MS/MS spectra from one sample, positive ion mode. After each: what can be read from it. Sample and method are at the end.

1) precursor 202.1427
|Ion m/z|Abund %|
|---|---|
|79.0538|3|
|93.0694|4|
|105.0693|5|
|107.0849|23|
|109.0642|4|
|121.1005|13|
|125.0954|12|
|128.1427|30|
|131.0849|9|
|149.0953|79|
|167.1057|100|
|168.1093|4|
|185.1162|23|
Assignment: The ion is C10H20NO3+. Class: Lactones. Confidence 1.00. RT = 270 s.
Peak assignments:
  185.1162 C10H17O3+
  167.1057 C10H15O2+
  149.0953 C10H13O+
  131.0849 C10H11+
  125.0954 C8H13O+
  121.1005 C9H13+
  107.0849 C8H11+
  105.0693 C8H9+
  93.0694 C7H9+

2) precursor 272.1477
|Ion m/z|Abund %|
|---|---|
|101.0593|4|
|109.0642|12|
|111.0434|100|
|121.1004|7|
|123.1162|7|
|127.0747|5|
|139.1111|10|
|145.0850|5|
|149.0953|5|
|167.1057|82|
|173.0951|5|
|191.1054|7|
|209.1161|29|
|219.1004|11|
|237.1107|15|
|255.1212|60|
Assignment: Ion C13H22NO5+, likely [M+NH4]+ of C13H18O5; structure open. Confidence 0.98. RT = 265 s.
Peak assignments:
  255.1212 C13H19O5+
  237.1107 C13H17O4+
  219.1004 C13H15O3+
  209.1161 C12H17O3+
  191.1054 C12H15O2+
  173.0951 C12H13O+
  167.1057 C10H15O2+
  149.0953 C10H13O+
  145.0850 C7H13O3+
  139.1111 C9H15O+
  127.0747 C7H11O2+
  123.1162 C9H15+
  121.1004 C9H13+
  111.0434 C6H7O2+
  109.0642 C7H9O+

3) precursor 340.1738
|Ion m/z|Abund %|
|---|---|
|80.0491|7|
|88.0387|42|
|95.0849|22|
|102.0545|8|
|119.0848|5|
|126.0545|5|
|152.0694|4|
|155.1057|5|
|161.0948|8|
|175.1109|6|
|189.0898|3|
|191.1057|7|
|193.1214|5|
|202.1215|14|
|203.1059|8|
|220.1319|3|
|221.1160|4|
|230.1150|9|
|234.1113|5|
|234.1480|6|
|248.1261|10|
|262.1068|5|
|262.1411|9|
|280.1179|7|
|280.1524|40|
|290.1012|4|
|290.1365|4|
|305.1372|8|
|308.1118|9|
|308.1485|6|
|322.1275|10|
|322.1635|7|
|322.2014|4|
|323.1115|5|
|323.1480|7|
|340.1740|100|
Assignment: Ion C17H26NO6+, likely [M+H]+ of C17H25NO6; structure open. Class: Carboxylic acids and derivatives. Confidence 0.87. RT = 270 s.
Peak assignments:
  340.1740 C17H26NO6+ precursor
  323.1480 C17H23O6+
  322.1635 C17H24NO5+
  308.1485 C16H22NO5+
  305.1372 C17H21O5+
  290.1365 C16H20NO4+
  280.1524 C15H22NO4+
  262.1068 C14H16NO4+
  248.1261 C14H18NO3+
  234.1480 C14H20NO2+
  234.1113 C13H16NO3+
  221.1160 C13H17O3+
  220.1319 C13H18NO2+
  203.1059 C13H15O2+
  202.1215 C13H16NO+
  193.1214 C12H17O2+
  191.1057 C12H15O2+
  189.0898 C12H13O2+
  175.1109 C12H15O+
  161.0948 C11H13O+
  155.1057 C9H15O2+
  152.0694 C8H10NO2+
  126.0545 C6H8NO2+
  119.0848 C9H11+
  102.0545 C4H8NO2+
  95.0849 C7H11+
  88.0387 C3H6NO2+
  80.0491 C5H6N+

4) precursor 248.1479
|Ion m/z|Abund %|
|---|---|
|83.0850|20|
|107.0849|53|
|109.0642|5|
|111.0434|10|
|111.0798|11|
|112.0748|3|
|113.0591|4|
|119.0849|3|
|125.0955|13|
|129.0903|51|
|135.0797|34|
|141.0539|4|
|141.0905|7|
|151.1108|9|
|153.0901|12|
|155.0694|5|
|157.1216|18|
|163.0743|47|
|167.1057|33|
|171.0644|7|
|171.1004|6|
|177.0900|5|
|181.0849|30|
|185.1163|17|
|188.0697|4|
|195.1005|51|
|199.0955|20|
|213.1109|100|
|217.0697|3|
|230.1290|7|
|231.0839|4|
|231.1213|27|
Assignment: Ion C11H22NO5+, likely [M+NH4]+ of C11H18O5; structure open. Confidence 0.99. RT = 267 s.
Peak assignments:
  231.1213 C11H19O5+
  213.1109 C11H17O4+
  199.0955 C10H15O4+
  195.1005 C11H15O3+
  185.1163 C10H17O3+
  181.0849 C10H13O3+
  177.0900 C11H13O2+
  171.1004 C9H15O3+
  171.0644 C8H11O4+
  167.1057 C10H15O2+
  163.0743 C10H11O2+
  157.1216 C9H17O2+
  155.0694 C8H11O3+
  153.0901 C9H13O2+
  151.1108 C10H15O+
  141.0905 C8H13O2+
  135.0797 C9H11O+
  129.0903 C7H13O2+
  125.0955 C8H13O+
  111.0798 C7H11O+
  111.0434 C6H7O2+
  109.0642 C7H9O+
  107.0849 C8H11+
  83.0850 C6H11+

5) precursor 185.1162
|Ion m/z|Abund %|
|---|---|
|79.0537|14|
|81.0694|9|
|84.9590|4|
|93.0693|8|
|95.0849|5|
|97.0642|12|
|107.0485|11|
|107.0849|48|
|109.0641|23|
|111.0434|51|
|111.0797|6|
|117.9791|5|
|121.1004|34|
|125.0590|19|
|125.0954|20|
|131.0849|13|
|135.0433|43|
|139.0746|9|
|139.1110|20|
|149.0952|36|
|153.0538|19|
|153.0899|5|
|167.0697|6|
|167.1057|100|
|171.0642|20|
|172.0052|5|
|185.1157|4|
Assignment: The ion is C10H17O3+. Confidence 1.00. RT = 266 s.
Peak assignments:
  185.1157 C10H17O3+ precursor
  167.1057 C10H15O2+
  153.0899 C9H13O2+
  149.0952 C10H13O+
  139.1110 C9H15O+
  139.0746 C8H11O2+
  131.0849 C10H11+
  125.0954 C8H13O+
  125.0590 C7H9O2+
  121.1004 C9H13+
  111.0797 C7H11O+
  111.0434 C6H7O2+
  109.0641 C7H9O+
  107.0849 C8H11+
  107.0485 C7H7O+
  97.0642 C6H9O+
  95.0849 C7H11+
  93.0693 C7H9+
  81.0694 C6H9+
  79.0537 C6H7+

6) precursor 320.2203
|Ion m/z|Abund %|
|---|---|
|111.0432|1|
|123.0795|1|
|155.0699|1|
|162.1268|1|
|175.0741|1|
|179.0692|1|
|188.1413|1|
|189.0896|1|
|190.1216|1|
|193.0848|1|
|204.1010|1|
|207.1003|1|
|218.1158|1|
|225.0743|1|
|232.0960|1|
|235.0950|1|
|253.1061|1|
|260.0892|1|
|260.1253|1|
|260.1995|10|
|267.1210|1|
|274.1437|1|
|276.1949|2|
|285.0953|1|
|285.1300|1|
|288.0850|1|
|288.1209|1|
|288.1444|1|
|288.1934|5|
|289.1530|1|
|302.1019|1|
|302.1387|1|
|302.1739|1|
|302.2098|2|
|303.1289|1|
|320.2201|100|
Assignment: The ion is C19H30NO3+. Confidence 0.97. RT = 265 s.
Peak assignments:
  320.2201 C19H30NO3+ precursor
  302.2098 C19H28NO2+
  288.1934 C18H26NO2+
  276.1949 C17H26NO2+
  260.1995 C17H26NO+
  218.1158 C13H16NO2+
  207.1003 C12H15O3+
  204.1010 C12H14NO2+
  193.0848 C11H13O3+
  190.1216 C12H16NO+
  189.0896 C12H13O2+
  179.0692 C10H11O3+
  175.0741 C11H11O2+
  162.1268 C11H16N+
  155.0699 C8H11O3+
  123.0795 C8H11O+
  111.0432 C6H7O2+

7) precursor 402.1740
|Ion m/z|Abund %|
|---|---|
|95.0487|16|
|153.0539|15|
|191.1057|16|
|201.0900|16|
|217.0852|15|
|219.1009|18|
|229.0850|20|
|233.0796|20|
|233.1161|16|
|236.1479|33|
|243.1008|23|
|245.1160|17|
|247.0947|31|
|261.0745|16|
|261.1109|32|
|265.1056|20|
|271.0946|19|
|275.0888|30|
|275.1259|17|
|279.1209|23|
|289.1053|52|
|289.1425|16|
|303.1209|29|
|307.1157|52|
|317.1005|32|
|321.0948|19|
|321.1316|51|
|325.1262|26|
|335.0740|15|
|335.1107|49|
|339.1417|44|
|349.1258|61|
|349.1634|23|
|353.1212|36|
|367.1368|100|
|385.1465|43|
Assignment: The ion is C18H28NO9+. Confidence 1.00. RT = 269 s.
Peak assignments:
  385.1465 C18H25O9+
  367.1368 C18H23O8+
  353.1212 C17H21O8+
  349.1258 C18H21O7+
  339.1417 C17H23O7+
  335.1107 C17H19O7+
  325.1262 C16H21O7+
  321.1316 C17H21O6+
  321.0948 C16H17O7+
  317.1005 C17H17O6+
  307.1157 C16H19O6+
  303.1209 C17H19O5+
  289.1425 C17H21O4+
  289.1053 C16H17O5+
  279.1209 C15H19O5+
  275.1259 C16H19O4+
  271.0946 C16H15O4+
  265.1056 C14H17O5+
  261.1109 C15H17O4+
  245.1160 C15H17O3+
  243.1008 C15H15O3+
  236.1479 C10H22NO5+
  233.1161 C14H17O3+
  219.1009 C13H15O3+
  217.0852 C13H13O3+
  201.0900 C13H13O2+
  191.1057 C12H15O2+
  153.0539 C8H9O3+
  95.0487 C6H7O+

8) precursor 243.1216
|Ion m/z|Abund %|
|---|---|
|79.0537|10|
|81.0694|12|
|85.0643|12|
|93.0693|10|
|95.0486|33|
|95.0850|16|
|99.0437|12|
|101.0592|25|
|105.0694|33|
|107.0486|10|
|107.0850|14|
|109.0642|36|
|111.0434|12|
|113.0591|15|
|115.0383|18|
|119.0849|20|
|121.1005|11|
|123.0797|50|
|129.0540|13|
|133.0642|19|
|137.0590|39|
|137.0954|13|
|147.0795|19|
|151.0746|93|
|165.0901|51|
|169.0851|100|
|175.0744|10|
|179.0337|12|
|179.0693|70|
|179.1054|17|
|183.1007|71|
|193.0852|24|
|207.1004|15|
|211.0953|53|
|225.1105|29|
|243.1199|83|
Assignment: Ion C12H19O5+, likely [M+H]+ of C12H18O5; structure open. Confidence 0.93. RT = 271 s.
Peak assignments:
  243.1199 C12H19O5+ precursor
  225.1105 C12H17O4+
  211.0953 C11H15O4+
  207.1004 C12H15O3+
  193.0852 C11H13O3+
  183.1007 C10H15O3+
  179.1054 C11H15O2+
  179.0693 C10H11O3+
  175.0744 C11H11O2+
  169.0851 C9H13O3+
  165.0901 C10H13O2+
  151.0746 C9H11O2+
  147.0795 C10H11O+
  137.0954 C9H13O+
  137.0590 C8H9O2+
  133.0642 C9H9O+
  129.0540 C6H9O3+
  123.0797 C8H11O+
  121.1005 C9H13+
  119.0849 C9H11+
  115.0383 C5H7O3+
  113.0591 C6H9O2+
  111.0434 C6H7O2+
  109.0642 C7H9O+
  107.0850 C8H11+
  107.0486 C7H7O+
  105.0694 C8H9+
  101.0592 C5H9O2+
  99.0437 C5H7O2+
  95.0850 C7H11+
  95.0486 C6H7O+
  93.0693 C7H9+
  85.0643 C5H9O+
  81.0694 C6H9+
  79.0537 C6H7+

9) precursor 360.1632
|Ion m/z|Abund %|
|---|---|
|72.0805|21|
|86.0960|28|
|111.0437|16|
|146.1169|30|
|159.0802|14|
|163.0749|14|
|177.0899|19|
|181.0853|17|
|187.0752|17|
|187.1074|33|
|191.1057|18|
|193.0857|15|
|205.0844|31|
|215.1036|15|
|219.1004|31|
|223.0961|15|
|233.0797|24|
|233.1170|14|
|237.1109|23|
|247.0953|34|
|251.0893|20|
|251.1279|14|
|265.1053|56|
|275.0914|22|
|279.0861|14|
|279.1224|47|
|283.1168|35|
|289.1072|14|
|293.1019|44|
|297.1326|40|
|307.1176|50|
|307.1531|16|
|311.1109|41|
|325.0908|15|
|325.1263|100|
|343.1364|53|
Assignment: The ion is C16H26NO8+. Confidence 1.00. RT = 270 s.
Peak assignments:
  343.1364 C16H23O8+
  325.1263 C16H21O7+
  311.1109 C15H19O7+
  297.1326 C15H21O6+
  283.1168 C14H19O6+
  265.1053 C14H17O5+
  251.0893 C13H15O5+
  247.0953 C14H15O4+
  237.1109 C13H17O4+
  233.0797 C13H13O4+
  223.0961 C12H15O4+
  219.1004 C13H15O3+
  193.0857 C11H13O3+
  191.1057 C12H15O2+
  187.0752 C12H11O2+
  181.0853 C10H13O3+
  177.0899 C11H13O2+
  163.0749 C10H11O2+
  159.0802 C11H11O+
  111.0437 C6H7O2+

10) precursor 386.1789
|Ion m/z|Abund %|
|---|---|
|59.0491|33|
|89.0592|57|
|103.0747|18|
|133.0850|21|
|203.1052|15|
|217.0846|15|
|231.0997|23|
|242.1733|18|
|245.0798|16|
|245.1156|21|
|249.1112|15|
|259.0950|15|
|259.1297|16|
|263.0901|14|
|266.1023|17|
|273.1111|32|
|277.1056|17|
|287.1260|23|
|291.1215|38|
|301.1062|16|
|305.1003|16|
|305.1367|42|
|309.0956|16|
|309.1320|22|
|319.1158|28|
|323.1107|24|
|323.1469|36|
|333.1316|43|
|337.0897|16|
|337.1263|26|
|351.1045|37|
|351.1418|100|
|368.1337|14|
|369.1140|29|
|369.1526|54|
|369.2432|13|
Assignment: Ion C18H28NO8+, likely [M+NH4]+ of C18H24O8; structure open. Confidence 0.95. RT = 271 s.
Peak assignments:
  369.1526 C18H25O8+
  351.1418 C18H23O7+
  337.1263 C17H21O7+
  333.1316 C18H21O6+
  323.1469 C17H23O6+
  323.1107 C16H19O7+
  319.1158 C17H19O6+
  309.1320 C16H21O6+
  309.0956 C15H17O7+
  305.1367 C17H21O5+
  305.1003 C16H17O6+
  301.1062 C17H17O5+
  291.1215 C16H19O5+
  287.1260 C17H19O4+
  277.1056 C15H17O5+
  273.1111 C16H17O4+
  259.0950 C15H15O4+
  249.1112 C14H17O4+
  245.1156 C15H17O3+
  242.1733 C13H24NO3+
  203.1052 C13H15O2+
  133.0850 C6H13O3+
  103.0747 C5H11O2+
  89.0592 C4H9O2+
  59.0491 C3H7O+

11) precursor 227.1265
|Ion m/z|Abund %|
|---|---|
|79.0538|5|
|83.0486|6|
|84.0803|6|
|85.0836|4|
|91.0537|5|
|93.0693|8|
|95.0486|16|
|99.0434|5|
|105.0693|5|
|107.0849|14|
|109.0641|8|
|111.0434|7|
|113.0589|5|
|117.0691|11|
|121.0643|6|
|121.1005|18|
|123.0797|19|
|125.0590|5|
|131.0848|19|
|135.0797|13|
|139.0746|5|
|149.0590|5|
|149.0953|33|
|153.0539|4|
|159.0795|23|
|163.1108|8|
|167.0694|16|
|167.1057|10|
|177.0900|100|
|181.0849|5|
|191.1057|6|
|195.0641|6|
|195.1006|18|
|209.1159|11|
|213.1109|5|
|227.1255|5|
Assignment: Ion C12H19O4+, likely [M+H]+ of C12H18O4; structure open. Confidence 0.84. RT = 265 s.
Peak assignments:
  227.1255 C12H19O4+ precursor
  213.1109 C11H17O4+
  209.1159 C12H17O3+
  195.1006 C11H15O3+
  191.1057 C12H15O2+
  181.0849 C10H13O3+
  177.0900 C11H13O2+
  167.1057 C10H15O2+
  167.0694 C9H11O3+
  163.1108 C11H15O+
  159.0795 C11H11O+
  153.0539 C8H9O3+
  149.0953 C10H13O+
  149.0590 C9H9O2+
  139.0746 C8H11O2+
  135.0797 C9H11O+
  131.0848 C10H11+
  125.0590 C7H9O2+
  123.0797 C8H11O+
  121.1005 C9H13+
  121.0643 C8H9O+
  117.0691 C9H9+
  113.0589 C6H9O2+
  111.0434 C6H7O2+
  109.0641 C7H9O+
  107.0849 C8H11+
  105.0693 C8H9+
  99.0434 C5H7O2+
  95.0486 C6H7O+
  93.0693 C7H9+
  91.0537 C7H7+
  83.0486 C5H7O+
  79.0538 C6H7+

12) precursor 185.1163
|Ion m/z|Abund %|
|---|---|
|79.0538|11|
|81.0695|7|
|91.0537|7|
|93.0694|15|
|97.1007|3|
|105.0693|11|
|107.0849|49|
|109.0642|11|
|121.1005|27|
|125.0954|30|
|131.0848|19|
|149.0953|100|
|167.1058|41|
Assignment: Level 3: related to the [M+H-H2O]+ ion of 3-hydroxy-4-decenoic acid, CCCCCC=CC(O)CC(=O)O, with +O (+15.9949 Da). (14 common, 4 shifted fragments) Ion formula C10H17O3+. The scaffold is a hypothesis. RT = 271 s.
Peak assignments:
  167.1058 C10H15O2+
  149.0953 C10H13O+
  131.0848 C10H11+
  125.0954 C8H13O+
  109.0642 C7H9O+
  107.0849 C8H11+
  105.0693 C8H9+
  93.0694 C7H9+
  91.0537 C7H7+
  81.0695 C6H9+
  79.0538 C6H7+

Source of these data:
Source given for the study: environmental samples
Material: algae extract 15% in marine DOM
Method: laboratory 30
Extract: PPL solid-phase extraction
Dataset: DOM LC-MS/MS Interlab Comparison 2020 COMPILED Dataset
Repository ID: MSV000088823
